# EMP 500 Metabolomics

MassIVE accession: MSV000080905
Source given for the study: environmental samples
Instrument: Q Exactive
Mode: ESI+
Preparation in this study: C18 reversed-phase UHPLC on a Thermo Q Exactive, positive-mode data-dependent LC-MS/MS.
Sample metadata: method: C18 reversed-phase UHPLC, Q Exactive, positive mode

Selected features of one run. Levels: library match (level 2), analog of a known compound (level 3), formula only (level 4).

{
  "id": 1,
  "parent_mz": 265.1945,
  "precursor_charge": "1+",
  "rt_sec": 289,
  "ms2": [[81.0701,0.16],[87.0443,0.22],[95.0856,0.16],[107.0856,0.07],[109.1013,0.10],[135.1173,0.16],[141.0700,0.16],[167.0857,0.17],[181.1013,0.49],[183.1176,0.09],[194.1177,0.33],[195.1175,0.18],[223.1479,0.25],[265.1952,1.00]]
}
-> Composition C20H25+; not identified further. Estimated probability 0.99.
Assigned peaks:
m/z 265.1952 C20H25+ (precursor)
m/z 223.1479 C17H19+ (C3H6 lost)
m/z 195.1175 C15H15+ (C5H10 lost)
m/z 183.1176 C14H15+ (C6H10 lost)
m/z 181.1013 C14H13+ (C6H12 lost)
m/z 167.0857 C13H11+ (C7H14 lost)
m/z 141.0700 C11H9+ (C9H16 lost)
m/z 135.1173 C10H15+ (C10H10 lost)
m/z 109.1013 C8H13+ (C12H12 lost)
m/z 107.0856 C8H11+ (C12H14 lost)
m/z 95.0856 C7H11+ (C13H14 lost)
m/z 81.0701 C6H9+ (C14H16 lost)

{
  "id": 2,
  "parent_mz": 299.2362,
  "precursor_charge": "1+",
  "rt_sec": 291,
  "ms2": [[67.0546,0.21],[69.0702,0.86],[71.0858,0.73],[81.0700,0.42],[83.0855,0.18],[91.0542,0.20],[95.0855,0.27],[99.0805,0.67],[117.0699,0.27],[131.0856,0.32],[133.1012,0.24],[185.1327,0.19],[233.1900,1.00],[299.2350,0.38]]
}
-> Composition C21H31O+; not identified further. Estimated probability 0.98.
Assigned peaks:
m/z 299.2350 C21H31O+ (precursor)
m/z 233.1900 C16H25O+ (C5H6 lost)
m/z 185.1327 C14H17+ (C7H14O lost)
m/z 133.1012 C10H13+ (C11H18O lost)
m/z 131.0856 C10H11+ (C11H20O lost)
m/z 117.0699 C9H9+ (C12H22O lost)
m/z 99.0805 C6H11O+
m/z 95.0855 C7H11+
m/z 91.0542 C7H7+
m/z 83.0855 C6H11+
m/z 81.0700 C6H9+
m/z 71.0858 C5H11+
m/z 69.0702 C5H9+
m/z 67.0546 C5H7+

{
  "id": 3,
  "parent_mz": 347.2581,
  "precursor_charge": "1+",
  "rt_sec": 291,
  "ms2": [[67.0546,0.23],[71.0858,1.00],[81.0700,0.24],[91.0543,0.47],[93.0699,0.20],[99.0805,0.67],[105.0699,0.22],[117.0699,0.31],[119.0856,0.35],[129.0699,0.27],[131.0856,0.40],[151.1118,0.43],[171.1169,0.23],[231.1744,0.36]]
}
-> Composition C22H35O3+; not identified further. Estimated probability 1.00.
Assigned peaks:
m/z 231.1744 C16H23O+ (C6H12O2 lost)
m/z 171.1169 C13H15+ (C9H20O3 lost)
m/z 151.1118 C10H15O+ (C12H20O2 lost)
m/z 131.0856 C10H11+
m/z 129.0699 C10H9+
m/z 119.0856 C9H11+
m/z 117.0699 C9H9+
m/z 105.0699 C8H9+
m/z 99.0805 C6H11O+
m/z 93.0699 C7H9+
m/z 91.0543 C7H7+
m/z 81.0700 C6H9+
m/z 71.0858 C5H11+
m/z 67.0546 C5H7+

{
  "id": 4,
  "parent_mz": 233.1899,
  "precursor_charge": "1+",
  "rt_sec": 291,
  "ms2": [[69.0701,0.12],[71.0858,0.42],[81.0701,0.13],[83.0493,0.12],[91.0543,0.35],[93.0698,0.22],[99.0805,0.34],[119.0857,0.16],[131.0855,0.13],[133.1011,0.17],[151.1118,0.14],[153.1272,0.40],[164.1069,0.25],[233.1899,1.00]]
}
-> Composition C16H25O+; not identified further. Estimated probability 1.00.
Assigned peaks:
m/z 233.1899 C16H25O+ (precursor)
m/z 153.1272 C10H17O+ (C6H8 lost)
m/z 151.1118 C10H15O+ (C6H10 lost)
m/z 133.1011 C10H13+ (C6H12O lost)
m/z 131.0855 C10H11+ (C6H14O lost)
m/z 119.0857 C9H11+ (C7H14O lost)
m/z 99.0805 C6H11O+ (C10H14 lost)
m/z 93.0698 C7H9+ (C9H16O lost)
m/z 91.0543 C7H7+ (C9H18O lost)
m/z 83.0493 C5H7O+ (C11H18 lost)
m/z 81.0701 C6H9+ (C10H16O lost)
m/z 71.0858 C5H11+ (C11H14O lost)
m/z 69.0701 C5H9+ (C11H16O lost)

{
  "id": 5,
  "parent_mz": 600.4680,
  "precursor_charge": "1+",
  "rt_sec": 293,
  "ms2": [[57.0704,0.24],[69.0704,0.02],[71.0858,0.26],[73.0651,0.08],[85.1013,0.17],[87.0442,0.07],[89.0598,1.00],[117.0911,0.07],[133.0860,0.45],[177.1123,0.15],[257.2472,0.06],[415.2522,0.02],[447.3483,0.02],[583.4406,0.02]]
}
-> Neutral formula C30H62O10 ([M+NH4]+); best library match Polidocanol, SMILES CCCCCCCCCCCCOCCOCCOCCOCCOCCOCCOCCOCCOCCO. The spectrum does not place double bonds or branches.
Assigned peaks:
m/z 583.4406 C30H63O10+ (NH3 lost)
m/z 257.2472 C16H33O2+
m/z 177.1123 C8H17O4+
m/z 133.0860 C6H13O3+
m/z 117.0911 C6H13O2+
m/z 89.0598 C4H9O2+
m/z 85.1013 C6H13+
m/z 73.0651 C4H9O+
m/z 71.0858 C5H11+
m/z 57.0704 C4H9+

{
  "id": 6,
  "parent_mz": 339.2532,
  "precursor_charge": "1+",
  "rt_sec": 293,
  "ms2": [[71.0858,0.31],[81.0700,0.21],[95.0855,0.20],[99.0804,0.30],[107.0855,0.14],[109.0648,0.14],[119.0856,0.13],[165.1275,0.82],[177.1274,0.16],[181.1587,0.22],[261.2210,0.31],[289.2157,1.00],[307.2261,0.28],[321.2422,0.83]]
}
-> Composition C20H35O4+; not identified further. Estimated probability 1.00.
Assigned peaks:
m/z 321.2422 C20H33O3+ (H2O lost)
m/z 307.2261 C19H31O3+ (CH4O lost)
m/z 289.2157 C19H29O2+ (CH6O2 lost)
m/z 261.2210 C18H29O+ (C2H6O3 lost)
m/z 181.1587 C12H21O+ (C8H14O3 lost)
m/z 177.1274 C12H17O+ (C8H18O3 lost)
m/z 165.1275 C11H17O+ (C9H18O3 lost)
m/z 119.0856 C9H11+
m/z 109.0648 C7H9O+
m/z 107.0855 C8H11+
m/z 99.0804 C6H11O+
m/z 95.0855 C7H11+
m/z 81.0700 C6H9+
m/z 71.0858 C5H11+

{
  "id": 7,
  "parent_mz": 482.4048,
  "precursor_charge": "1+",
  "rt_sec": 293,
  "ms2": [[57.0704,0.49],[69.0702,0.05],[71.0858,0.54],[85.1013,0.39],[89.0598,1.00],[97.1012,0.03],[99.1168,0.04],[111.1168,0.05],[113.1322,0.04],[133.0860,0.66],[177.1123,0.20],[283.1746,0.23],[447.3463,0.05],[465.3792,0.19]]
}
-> C25H56NO7+; most likely C25H52O7 as [M+NH4]+. No structure assigned. Estimated probability 1.00.
Structure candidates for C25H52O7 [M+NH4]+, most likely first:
CCCCCCCCCCCCCOCCOCCOCCOCCOCCOCCO 30%
CC(C)CCCCCCCCCCOCCOCCOCCOCCOCCOCCO 11%
something else 59%
Assigned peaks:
m/z 465.3792 C25H53O7+ (NH3 lost)
m/z 283.1746 C12H27O7+ (C13H29N lost)
m/z 111.1168 C8H15+
m/z 99.1168 C7H15+
m/z 85.1013 C6H13+
m/z 71.0858 C5H11+
m/z 69.0702 C5H9+
m/z 57.0704 C4H9+

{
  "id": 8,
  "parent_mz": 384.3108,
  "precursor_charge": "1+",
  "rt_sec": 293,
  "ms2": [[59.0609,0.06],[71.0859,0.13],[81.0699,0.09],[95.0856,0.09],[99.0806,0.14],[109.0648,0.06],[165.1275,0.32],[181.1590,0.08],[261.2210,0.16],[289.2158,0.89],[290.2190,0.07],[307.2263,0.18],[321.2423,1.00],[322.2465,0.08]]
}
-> C22H42NO4+; most likely C22H38O4 as [M+NH4]+. No structure assigned. Estimated probability 0.96.
Assigned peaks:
m/z 321.2423 C20H33O3+ (C2H9NO lost)
m/z 307.2263 C19H31O3+ (C3H11NO lost)
m/z 289.2158 C19H29O2+ (C3H13NO2 lost)
m/z 181.1590 C12H21O+
m/z 165.1275 C11H17O+
m/z 109.0648 C7H9O+
m/z 99.0806 C6H11O+
m/z 95.0856 C7H11+
m/z 81.0699 C6H9+
m/z 71.0859 C5H11+

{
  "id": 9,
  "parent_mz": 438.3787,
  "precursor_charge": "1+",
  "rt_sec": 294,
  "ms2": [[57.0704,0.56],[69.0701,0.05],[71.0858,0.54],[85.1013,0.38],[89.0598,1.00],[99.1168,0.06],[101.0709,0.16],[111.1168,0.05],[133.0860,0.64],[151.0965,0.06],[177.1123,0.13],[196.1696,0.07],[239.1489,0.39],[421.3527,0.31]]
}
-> C23H52NO6+; most likely C23H48O6 as [M+NH4]+. No structure assigned. Estimated probability 0.98.
Structure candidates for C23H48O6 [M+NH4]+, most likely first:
2-[2-[2-[2-(2-tridecoxyethoxy)ethoxy]ethoxy]ethoxy]ethanol, CCCCCCCCCCCCCOCCOCCOCCOCCOCCO 30%
something else 70%
Assigned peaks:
m/z 421.3527 C23H49O6+ (NH3 lost)
m/z 239.1489 C10H23O6+ (C13H29N lost)
m/z 196.1696 C12H22NO+
m/z 151.0965 C6H15O4+
m/z 111.1168 C8H15+
m/z 99.1168 C7H15+
m/z 85.1013 C6H13+
m/z 71.0858 C5H11+
m/z 69.0701 C5H9+
m/z 57.0704 C4H9+

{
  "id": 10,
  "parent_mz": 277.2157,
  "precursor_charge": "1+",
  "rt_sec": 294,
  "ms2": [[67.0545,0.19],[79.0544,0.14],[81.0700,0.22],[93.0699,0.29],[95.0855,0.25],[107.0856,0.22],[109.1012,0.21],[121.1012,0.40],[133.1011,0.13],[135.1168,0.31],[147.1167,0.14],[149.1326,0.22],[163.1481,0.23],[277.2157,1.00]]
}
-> C18H30O3, seen as [M+H-H2O]+: FA 18:3;O.
Assigned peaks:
m/z 277.2157 C18H29O2+ (precursor)
m/z 163.1481 C12H19+ (C6H10O2 lost)
m/z 149.1326 C11H17+ (C7H12O2 lost)
m/z 147.1167 C11H15+ (C7H14O2 lost)
m/z 135.1168 C10H15+ (C8H14O2 lost)
m/z 133.1011 C10H13+ (C8H16O2 lost)
m/z 121.1012 C9H13+ (C9H16O2 lost)
m/z 109.1012 C8H13+ (C10H16O2 lost)
m/z 107.0856 C8H11+ (C10H18O2 lost)
m/z 95.0855 C7H11+ (C11H18O2 lost)
m/z 93.0699 C7H9+ (C11H20O2 lost)
m/z 81.0700 C6H9+ (C12H20O2 lost)
m/z 79.0544 C6H7+ (C12H22O2 lost)

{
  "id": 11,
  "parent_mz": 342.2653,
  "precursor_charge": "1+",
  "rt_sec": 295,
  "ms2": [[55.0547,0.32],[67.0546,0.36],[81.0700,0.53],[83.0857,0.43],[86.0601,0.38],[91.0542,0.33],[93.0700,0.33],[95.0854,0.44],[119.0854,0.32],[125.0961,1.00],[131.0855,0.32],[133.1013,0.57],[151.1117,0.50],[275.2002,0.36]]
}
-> Composition C19H36NO4+; not identified further. Estimated probability 1.00.
Assigned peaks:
m/z 275.2002 C18H27O2+ (CH9NO2 lost)
m/z 151.1117 C10H15O+ (C9H21NO3 lost)
m/z 133.1013 C10H13+
m/z 131.0855 C10H11+
m/z 125.0961 C8H13O+
m/z 119.0854 C9H11+
m/z 95.0854 C7H11+
m/z 93.0700 C7H9+
m/z 91.0542 C7H7+
m/z 83.0857 C6H11+
m/z 81.0700 C6H9+
m/z 67.0546 C5H7+
m/z 55.0547 C4H7+

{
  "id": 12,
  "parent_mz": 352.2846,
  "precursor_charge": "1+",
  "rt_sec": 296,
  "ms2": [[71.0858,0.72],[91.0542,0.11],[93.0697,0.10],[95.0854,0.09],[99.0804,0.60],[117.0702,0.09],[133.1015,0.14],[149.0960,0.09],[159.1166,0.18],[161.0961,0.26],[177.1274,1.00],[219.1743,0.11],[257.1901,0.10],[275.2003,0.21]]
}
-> Ion formula probably C21H38NO3+. Estimated probability 0.63.
Assigned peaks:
m/z 275.2003 C18H27O2+ (C3H11NO lost)
m/z 257.1901 C18H25O+ (C3H13NO2 lost)
m/z 219.1743 C15H23O+ (C6H15NO2 lost)
m/z 177.1274 C12H17O+ (C9H21NO2 lost)
m/z 161.0961 C11H13O+ (C10H25NO2 lost)
m/z 159.1166 C12H15+ (C9H23NO3 lost)
m/z 149.0960 C10H13O+
m/z 133.1015 C10H13+
m/z 117.0702 C9H9+
m/z 99.0804 C6H11O+
m/z 95.0854 C7H11+
m/z 93.0697 C7H9+
m/z 91.0542 C7H7+
m/z 71.0858 C5H11+

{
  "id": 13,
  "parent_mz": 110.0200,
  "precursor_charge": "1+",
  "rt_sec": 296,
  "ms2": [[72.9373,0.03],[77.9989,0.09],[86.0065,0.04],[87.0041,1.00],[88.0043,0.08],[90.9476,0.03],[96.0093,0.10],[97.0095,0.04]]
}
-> Unknown.

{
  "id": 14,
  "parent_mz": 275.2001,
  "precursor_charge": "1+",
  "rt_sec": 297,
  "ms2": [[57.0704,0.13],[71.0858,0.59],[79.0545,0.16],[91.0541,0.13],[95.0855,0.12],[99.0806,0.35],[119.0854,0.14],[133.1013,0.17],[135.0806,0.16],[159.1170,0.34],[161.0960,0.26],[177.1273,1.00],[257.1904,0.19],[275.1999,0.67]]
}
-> Composition C18H27O2+; not identified further. Estimated probability 1.00. Possibly an in-source product of 11.
Assigned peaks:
m/z 275.1999 C18H27O2+ (precursor)
m/z 257.1904 C18H25O+ (H2O lost)
m/z 177.1273 C12H17O+ (C6H10O lost)
m/z 161.0960 C11H13O+ (C7H14O lost)
m/z 159.1170 C12H15+ (C6H12O2 lost)
m/z 135.0806 C9H11O+ (C9H16O lost)
m/z 133.1013 C10H13+ (C8H14O2 lost)
m/z 119.0854 C9H11+ (C9H16O2 lost)
m/z 99.0806 C6H11O+ (C12H16O lost)
m/z 95.0855 C7H11+ (C11H16O2 lost)
m/z 91.0541 C7H7+ (C11H20O2 lost)
m/z 79.0545 C6H7+ (C12H20O2 lost)
m/z 71.0858 C5H11+
m/z 57.0704 C4H9+

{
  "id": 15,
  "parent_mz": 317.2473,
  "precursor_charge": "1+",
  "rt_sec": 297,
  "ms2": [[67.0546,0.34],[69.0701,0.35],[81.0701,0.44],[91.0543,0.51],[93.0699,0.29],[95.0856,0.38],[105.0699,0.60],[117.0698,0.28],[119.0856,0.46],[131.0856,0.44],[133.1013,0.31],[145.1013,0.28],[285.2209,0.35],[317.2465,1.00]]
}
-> Composition C21H33O2+; not identified further. Estimated probability 1.00.
Assigned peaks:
m/z 317.2465 C21H33O2+ (precursor)
m/z 285.2209 C20H29O+ (CH4O lost)
m/z 145.1013 C11H13+ (C10H20O2 lost)
m/z 133.1013 C10H13+ (C11H20O2 lost)
m/z 131.0856 C10H11+ (C11H22O2 lost)
m/z 119.0856 C9H11+ (C12H22O2 lost)
m/z 117.0698 C9H9+
m/z 105.0699 C8H9+
m/z 95.0856 C7H11+
m/z 93.0699 C7H9+
m/z 91.0543 C7H7+
m/z 81.0701 C6H9+
m/z 69.0701 C5H9+
m/z 67.0546 C5H7+

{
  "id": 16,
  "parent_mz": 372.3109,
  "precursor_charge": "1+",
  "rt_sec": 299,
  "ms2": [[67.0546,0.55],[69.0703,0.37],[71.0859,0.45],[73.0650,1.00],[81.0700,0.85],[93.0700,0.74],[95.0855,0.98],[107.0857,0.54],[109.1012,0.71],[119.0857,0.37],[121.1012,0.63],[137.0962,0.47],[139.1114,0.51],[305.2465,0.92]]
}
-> Composition C21H42NO4+; not identified further. Estimated probability 1.00.
Assigned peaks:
m/z 305.2465 C20H33O2+ (CH9NO2 lost)
m/z 139.1114 C9H15O+
m/z 137.0962 C9H13O+
m/z 121.1012 C9H13+
m/z 119.0857 C9H11+
m/z 109.1012 C8H13+
m/z 107.0857 C8H11+
m/z 95.0855 C7H11+
m/z 93.0700 C7H9+
m/z 81.0700 C6H9+
m/z 73.0650 C4H9O+
m/z 71.0859 C5H11+
m/z 69.0703 C5H9+
m/z 67.0546 C5H7+

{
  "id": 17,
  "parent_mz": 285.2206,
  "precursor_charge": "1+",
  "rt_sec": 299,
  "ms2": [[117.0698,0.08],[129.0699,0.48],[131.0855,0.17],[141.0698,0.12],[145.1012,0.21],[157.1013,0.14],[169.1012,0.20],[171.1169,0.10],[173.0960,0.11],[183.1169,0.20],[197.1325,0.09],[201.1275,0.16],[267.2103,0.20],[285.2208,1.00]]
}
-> Composition C20H29O+; not identified further. Estimated probability 1.00.
Assigned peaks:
m/z 285.2208 C20H29O+ (precursor)
m/z 267.2103 C20H27+ (H2O lost)
m/z 201.1275 C14H17O+ (C6H12 lost)
m/z 197.1325 C15H17+ (C5H12O lost)
m/z 183.1169 C14H15+ (C6H14O lost)
m/z 173.0960 C12H13O+ (C8H16 lost)
m/z 171.1169 C13H15+ (C7H14O lost)
m/z 169.1012 C13H13+ (C7H16O lost)
m/z 157.1013 C12H13+ (C8H16O lost)
m/z 145.1012 C11H13+ (C9H16O lost)
m/z 141.0698 C11H9+ (C9H20O lost)
m/z 131.0855 C10H11+ (C10H18O lost)
m/z 129.0699 C10H9+ (C10H20O lost)
m/z 117.0698 C9H9+ (C11H20O lost)

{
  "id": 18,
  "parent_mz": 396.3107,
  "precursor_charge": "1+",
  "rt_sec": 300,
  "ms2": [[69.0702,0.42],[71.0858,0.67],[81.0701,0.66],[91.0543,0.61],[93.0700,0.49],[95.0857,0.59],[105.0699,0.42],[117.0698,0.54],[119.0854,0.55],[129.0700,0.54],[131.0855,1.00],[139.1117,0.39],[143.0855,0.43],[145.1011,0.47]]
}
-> Composition C23H42NO4+; not identified further. Estimated probability 0.99.
Assigned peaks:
m/z 145.1011 C11H13+
m/z 143.0855 C11H11+
m/z 139.1117 C9H15O+
m/z 131.0855 C10H11+
m/z 129.0700 C10H9+
m/z 119.0854 C9H11+
m/z 117.0698 C9H9+
m/z 105.0699 C8H9+
m/z 95.0857 C7H11+
m/z 93.0700 C7H9+
m/z 91.0543 C7H7+
m/z 81.0701 C6H9+
m/z 71.0858 C5H11+
m/z 69.0702 C5H9+

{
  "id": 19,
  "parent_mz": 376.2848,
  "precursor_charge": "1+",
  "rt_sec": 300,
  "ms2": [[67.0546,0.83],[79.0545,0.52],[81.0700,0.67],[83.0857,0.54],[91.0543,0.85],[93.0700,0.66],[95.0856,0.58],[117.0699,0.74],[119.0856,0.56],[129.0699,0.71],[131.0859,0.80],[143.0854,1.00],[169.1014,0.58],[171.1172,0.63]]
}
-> Composition C23H38NO3+; not identified further. Estimated probability 0.99.
Assigned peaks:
m/z 171.1172 C13H15+
m/z 169.1014 C13H13+
m/z 143.0854 C11H11+
m/z 131.0859 C10H11+
m/z 129.0699 C10H9+
m/z 119.0856 C9H11+
m/z 117.0699 C9H9+
m/z 95.0856 C7H11+
m/z 93.0700 C7H9+
m/z 91.0543 C7H7+
m/z 83.0857 C6H11+
m/z 81.0700 C6H9+
m/z 79.0545 C6H7+
m/z 67.0546 C5H7+

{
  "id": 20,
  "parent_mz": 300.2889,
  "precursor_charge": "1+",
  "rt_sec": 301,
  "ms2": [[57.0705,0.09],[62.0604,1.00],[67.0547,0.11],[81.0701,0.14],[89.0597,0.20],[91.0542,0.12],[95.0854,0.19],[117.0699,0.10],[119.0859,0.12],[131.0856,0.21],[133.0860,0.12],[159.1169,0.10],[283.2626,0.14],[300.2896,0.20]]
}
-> Lipid: NAE 16:0 (C18H37NO2, [M+H]+).
Assigned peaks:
m/z 300.2896 C18H38NO2+ (precursor)
m/z 283.2626 C18H35O2+ (NH3 lost)
m/z 119.0859 C9H11+ (C9H27NO2 lost)
m/z 95.0854 C7H11+
m/z 91.0542 C7H7+
m/z 81.0701 C6H9+
m/z 67.0547 C5H7+
m/z 62.0604 C2H8NO+
m/z 57.0705 C4H9+

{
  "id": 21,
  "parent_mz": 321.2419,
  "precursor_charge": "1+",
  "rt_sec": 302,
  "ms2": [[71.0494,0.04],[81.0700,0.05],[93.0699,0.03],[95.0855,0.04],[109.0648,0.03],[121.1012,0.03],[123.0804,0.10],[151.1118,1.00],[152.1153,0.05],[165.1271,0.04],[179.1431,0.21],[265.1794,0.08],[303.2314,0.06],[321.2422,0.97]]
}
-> Composition C20H33O3+; not identified further. Estimated probability 1.00.
Assigned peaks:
m/z 321.2422 C20H33O3+ (precursor)
m/z 303.2314 C20H31O2+ (H2O lost)
m/z 265.1794 C16H25O3+ (C4H8 lost)
m/z 179.1431 C12H19O+ (C8H14O2 lost)
m/z 151.1118 C10H15O+ (C10H18O2 lost)
m/z 123.0804 C8H11O+ (C12H22O2 lost)
m/z 81.0700 C6H9+

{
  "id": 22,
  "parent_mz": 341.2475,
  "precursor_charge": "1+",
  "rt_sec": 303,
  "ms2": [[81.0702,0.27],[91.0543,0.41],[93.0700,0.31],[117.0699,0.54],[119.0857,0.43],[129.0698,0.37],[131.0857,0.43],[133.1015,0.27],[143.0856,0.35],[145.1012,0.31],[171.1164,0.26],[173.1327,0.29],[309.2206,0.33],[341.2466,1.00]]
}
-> Composition C23H33O2+; not identified further. Estimated probability 1.00.
Assigned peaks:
m/z 341.2466 C23H33O2+ (precursor)
m/z 309.2206 C22H29O+ (CH4O lost)
m/z 173.1327 C13H17+ (C10H16O2 lost)
m/z 171.1164 C13H15+ (C10H18O2 lost)
m/z 145.1012 C11H13+ (C12H20O2 lost)
m/z 143.0856 C11H11+ (C12H22O2 lost)
m/z 133.1015 C10H13+
m/z 131.0857 C10H11+
m/z 129.0698 C10H9+
m/z 119.0857 C9H11+
m/z 117.0699 C9H9+
m/z 93.0700 C7H9+
m/z 91.0543 C7H7+
m/z 81.0702 C6H9+

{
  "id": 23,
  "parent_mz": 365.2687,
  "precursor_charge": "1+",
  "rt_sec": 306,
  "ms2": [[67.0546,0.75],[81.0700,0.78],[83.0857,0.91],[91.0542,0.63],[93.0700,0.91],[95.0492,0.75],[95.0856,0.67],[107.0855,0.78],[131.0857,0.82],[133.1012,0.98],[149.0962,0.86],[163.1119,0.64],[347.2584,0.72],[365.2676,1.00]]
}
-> Composition C22H37O4+; not identified further. Estimated probability 1.00.
Assigned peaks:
m/z 365.2676 C22H37O4+ (precursor)
m/z 347.2584 C22H35O3+ (H2O lost)
m/z 163.1119 C11H15O+
m/z 149.0962 C10H13O+
m/z 133.1012 C10H13+
m/z 131.0857 C10H11+
m/z 107.0855 C8H11+
m/z 95.0856 C7H11+
m/z 95.0492 C6H7O+
m/z 93.0700 C7H9+
m/z 91.0542 C7H7+
m/z 83.0857 C6H11+
m/z 81.0700 C6H9+
m/z 67.0546 C5H7+

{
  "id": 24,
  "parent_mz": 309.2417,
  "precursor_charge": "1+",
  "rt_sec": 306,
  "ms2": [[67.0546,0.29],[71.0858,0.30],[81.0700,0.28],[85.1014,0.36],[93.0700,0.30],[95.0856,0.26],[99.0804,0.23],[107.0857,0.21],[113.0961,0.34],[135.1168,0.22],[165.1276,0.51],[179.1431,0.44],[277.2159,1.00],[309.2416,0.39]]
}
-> Composition C19H33O3+; not identified further. Estimated probability 1.00.
Assigned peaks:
m/z 309.2416 C19H33O3+ (precursor)
m/z 277.2159 C18H29O2+ (CH4O lost)
m/z 179.1431 C12H19O+ (C7H14O2 lost)
m/z 165.1276 C11H17O+ (C8H16O2 lost)
m/z 135.1168 C10H15+ (C9H18O3 lost)
m/z 113.0961 C7H13O+ (C12H20O2 lost)
m/z 107.0857 C8H11+
m/z 99.0804 C6H11O+
m/z 95.0856 C7H11+
m/z 93.0700 C7H9+
m/z 85.1014 C6H13+
m/z 81.0700 C6H9+
m/z 71.0858 C5H11+
m/z 67.0546 C5H7+

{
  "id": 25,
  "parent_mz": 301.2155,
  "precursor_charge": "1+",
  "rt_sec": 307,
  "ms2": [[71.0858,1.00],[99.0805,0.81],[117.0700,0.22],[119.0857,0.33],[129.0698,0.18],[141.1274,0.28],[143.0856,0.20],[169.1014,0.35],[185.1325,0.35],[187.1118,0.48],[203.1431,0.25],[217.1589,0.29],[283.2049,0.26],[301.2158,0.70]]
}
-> Composition C20H29O2+; not identified further. Estimated probability 0.99.
Assigned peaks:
m/z 301.2158 C20H29O2+ (precursor)
m/z 283.2049 C20H27O+ (H2O lost)
m/z 217.1589 C15H21O+ (C5H8O lost)
m/z 203.1431 C14H19O+ (C6H10O lost)
m/z 187.1118 C13H15O+ (C7H14O lost)
m/z 185.1325 C14H17+ (C6H12O2 lost)
m/z 169.1014 C13H13+ (C7H16O2 lost)
m/z 143.0856 C11H11+ (C9H18O2 lost)
m/z 141.1274 C9H17O+ (C11H12O lost)
m/z 129.0698 C10H9+ (C10H20O2 lost)
m/z 119.0857 C9H11+ (C11H18O2 lost)
m/z 117.0700 C9H9+ (C11H20O2 lost)
m/z 99.0805 C6H11O+
m/z 71.0858 C5H11+

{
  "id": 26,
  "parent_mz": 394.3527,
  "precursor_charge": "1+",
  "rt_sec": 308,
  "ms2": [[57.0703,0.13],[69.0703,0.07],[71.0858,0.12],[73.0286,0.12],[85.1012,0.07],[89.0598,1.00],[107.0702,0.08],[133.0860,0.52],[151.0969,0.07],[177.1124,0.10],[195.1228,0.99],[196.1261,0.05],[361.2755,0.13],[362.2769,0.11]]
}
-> C21H48NO5+; most likely C21H44O5 as [M+NH4]+. No structure assigned. Estimated probability 0.96.
Structure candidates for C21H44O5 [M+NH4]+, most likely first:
2-[2-[2-(2-tridecoxyethoxy)ethoxy]ethoxy]ethanol, CCCCCCCCCCCCCOCCOCCOCCOCCO 13%
2-[2-[2-(2-tridecan-7-yloxyethoxy)ethoxy]ethoxy]ethanol, CCCCCCC(CCCCCC)OCCOCCOCCOCCO 6%
CCCCCCCCCCCC(C)OCCOCCOCCOCCO (in silico) 4%
something else 77%
Assigned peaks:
m/z 195.1228 C8H19O5+ (C13H29N lost)
m/z 151.0969 C6H15O4+
m/z 107.0702 C4H11O3+
m/z 85.1012 C6H13+
m/z 73.0286 C3H5O2+
m/z 71.0858 C5H11+
m/z 69.0703 C5H9+
m/z 57.0703 C4H9+

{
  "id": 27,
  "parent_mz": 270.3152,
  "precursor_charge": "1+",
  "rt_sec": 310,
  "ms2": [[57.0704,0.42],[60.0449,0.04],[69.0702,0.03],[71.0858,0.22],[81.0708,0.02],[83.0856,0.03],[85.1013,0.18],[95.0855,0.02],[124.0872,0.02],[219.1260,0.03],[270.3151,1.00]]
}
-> Composition C18H40N+; not identified further. Estimated probability 1.00.
Assigned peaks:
m/z 270.3151 C18H40N+ (precursor)
m/z 85.1013 C6H13+ (C12H27N lost)
m/z 83.0856 C6H11+ (C12H29N lost)
m/z 71.0858 C5H11+ (C13H29N lost)
m/z 69.0702 C5H9+
m/z 57.0704 C4H9+

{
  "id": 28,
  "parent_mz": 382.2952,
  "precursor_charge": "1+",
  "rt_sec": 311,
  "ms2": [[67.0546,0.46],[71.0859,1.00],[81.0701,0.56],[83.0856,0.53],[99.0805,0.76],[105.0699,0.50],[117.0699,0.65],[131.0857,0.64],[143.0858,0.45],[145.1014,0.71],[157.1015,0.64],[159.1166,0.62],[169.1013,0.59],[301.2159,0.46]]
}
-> Ion formula probably C22H40NO4+. Estimated probability 0.83.
Assigned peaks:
m/z 301.2159 C20H29O2+ (C2H11NO2 lost)
m/z 169.1013 C13H13+
m/z 159.1166 C12H15+
m/z 157.1015 C12H13+
m/z 145.1014 C11H13+
m/z 143.0858 C11H11+
m/z 131.0857 C10H11+
m/z 117.0699 C9H9+
m/z 105.0699 C8H9+
m/z 99.0805 C6H11O+
m/z 83.0856 C6H11+
m/z 81.0701 C6H9+
m/z 71.0859 C5H11+
m/z 67.0546 C5H7+

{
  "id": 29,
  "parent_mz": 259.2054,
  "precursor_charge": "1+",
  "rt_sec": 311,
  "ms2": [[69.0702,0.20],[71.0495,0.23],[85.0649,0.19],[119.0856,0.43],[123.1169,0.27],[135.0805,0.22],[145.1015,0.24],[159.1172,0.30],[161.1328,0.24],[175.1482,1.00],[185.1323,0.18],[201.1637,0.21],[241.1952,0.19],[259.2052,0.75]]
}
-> Composition C18H27O+; not identified further. Estimated probability 1.00.
Assigned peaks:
m/z 259.2052 C18H27O+ (precursor)
m/z 241.1952 C18H25+ (H2O lost)
m/z 201.1637 C15H21+ (C3H6O lost)
m/z 185.1323 C14H17+ (C4H10O lost)
m/z 175.1482 C13H19+ (C5H8O lost)
m/z 161.1328 C12H17+ (C6H10O lost)
m/z 159.1172 C12H15+ (C6H12O lost)
m/z 145.1015 C11H13+ (C7H14O lost)
m/z 135.0805 C9H11O+ (C9H16 lost)
m/z 123.1169 C9H15+ (C9H12O lost)
m/z 119.0856 C9H11+ (C9H16O lost)
m/z 85.0649 C5H9O+ (C13H18 lost)
m/z 71.0495 C4H7O+ (C14H20 lost)
m/z 69.0702 C5H9+ (C13H18O lost)

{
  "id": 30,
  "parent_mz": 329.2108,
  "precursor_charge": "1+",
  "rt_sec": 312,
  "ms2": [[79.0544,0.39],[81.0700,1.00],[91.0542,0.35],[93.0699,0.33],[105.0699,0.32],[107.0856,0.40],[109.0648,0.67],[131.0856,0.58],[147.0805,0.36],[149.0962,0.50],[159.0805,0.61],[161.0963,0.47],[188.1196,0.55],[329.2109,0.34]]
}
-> Composition C21H29O3+; not identified further. Estimated probability 1.00.
Assigned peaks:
m/z 329.2109 C21H29O3+ (precursor)
m/z 188.1196 C13H16O+•
m/z 161.0963 C11H13O+ (C10H16O2 lost)
m/z 159.0805 C11H11O+ (C10H18O2 lost)
m/z 149.0962 C10H13O+ (C11H16O2 lost)
m/z 147.0805 C10H11O+ (C11H18O2 lost)
m/z 131.0856 C10H11+ (C11H18O3 lost)
m/z 109.0648 C7H9O+
m/z 107.0856 C8H11+
m/z 105.0699 C8H9+
m/z 93.0699 C7H9+
m/z 91.0542 C7H7+
m/z 81.0700 C6H9+
m/z 79.0544 C6H7+

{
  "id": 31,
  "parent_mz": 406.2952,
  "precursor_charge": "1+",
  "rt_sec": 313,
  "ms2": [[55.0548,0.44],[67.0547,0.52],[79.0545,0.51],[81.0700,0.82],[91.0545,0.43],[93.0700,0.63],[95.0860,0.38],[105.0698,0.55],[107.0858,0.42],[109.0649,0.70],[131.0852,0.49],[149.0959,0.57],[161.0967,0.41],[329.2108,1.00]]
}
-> C24H40NO4+; most likely C24H36O4 as [M+NH4]+. No structure assigned. Estimated probability 0.84.
Assigned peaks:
m/z 329.2108 C21H29O3+ (C3H11NO lost)
m/z 161.0967 C11H13O+
m/z 149.0959 C10H13O+
m/z 131.0852 C10H11+
m/z 109.0649 C7H9O+
m/z 107.0858 C8H11+
m/z 105.0698 C8H9+
m/z 95.0860 C7H11+
m/z 93.0700 C7H9+
m/z 91.0545 C7H7+
m/z 81.0700 C6H9+
m/z 79.0545 C6H7+
m/z 67.0547 C5H7+
m/z 55.0548 C4H7+

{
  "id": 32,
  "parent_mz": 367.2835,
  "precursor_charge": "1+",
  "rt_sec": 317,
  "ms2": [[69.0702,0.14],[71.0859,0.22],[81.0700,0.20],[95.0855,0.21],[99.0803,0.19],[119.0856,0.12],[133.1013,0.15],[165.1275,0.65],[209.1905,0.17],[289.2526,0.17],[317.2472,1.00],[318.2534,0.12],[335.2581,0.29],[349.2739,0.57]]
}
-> Composition C22H39O4+; not identified further. Estimated probability 0.99.
Assigned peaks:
m/z 349.2739 C22H37O3+ (H2O lost)
m/z 335.2581 C21H35O3+ (CH4O lost)
m/z 317.2472 C21H33O2+ (CH6O2 lost)
m/z 289.2526 C20H33O+ (C2H6O3 lost)
m/z 209.1905 C14H25O+ (C8H14O3 lost)
m/z 165.1275 C11H17O+
m/z 133.1013 C10H13+
m/z 119.0856 C9H11+
m/z 99.0803 C6H11O+
m/z 95.0855 C7H11+
m/z 81.0700 C6H9+
m/z 71.0859 C5H11+
m/z 69.0702 C5H9+

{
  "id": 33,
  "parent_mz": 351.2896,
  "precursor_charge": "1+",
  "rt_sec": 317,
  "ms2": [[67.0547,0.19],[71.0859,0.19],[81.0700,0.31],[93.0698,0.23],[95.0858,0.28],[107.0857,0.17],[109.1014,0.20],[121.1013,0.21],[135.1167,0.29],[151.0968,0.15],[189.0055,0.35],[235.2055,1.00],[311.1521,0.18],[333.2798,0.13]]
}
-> Composition C22H39O3+; not identified further. Estimated probability 1.00.
Assigned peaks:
m/z 333.2798 C22H37O2+ (H2O lost)
m/z 235.2055 C16H27O+ (C6H12O2 lost)
m/z 135.1167 C10H15+
m/z 121.1013 C9H13+
m/z 109.1014 C8H13+
m/z 107.0857 C8H11+
m/z 95.0858 C7H11+
m/z 93.0698 C7H9+
m/z 81.0700 C6H9+
m/z 71.0859 C5H11+
m/z 67.0547 C5H7+
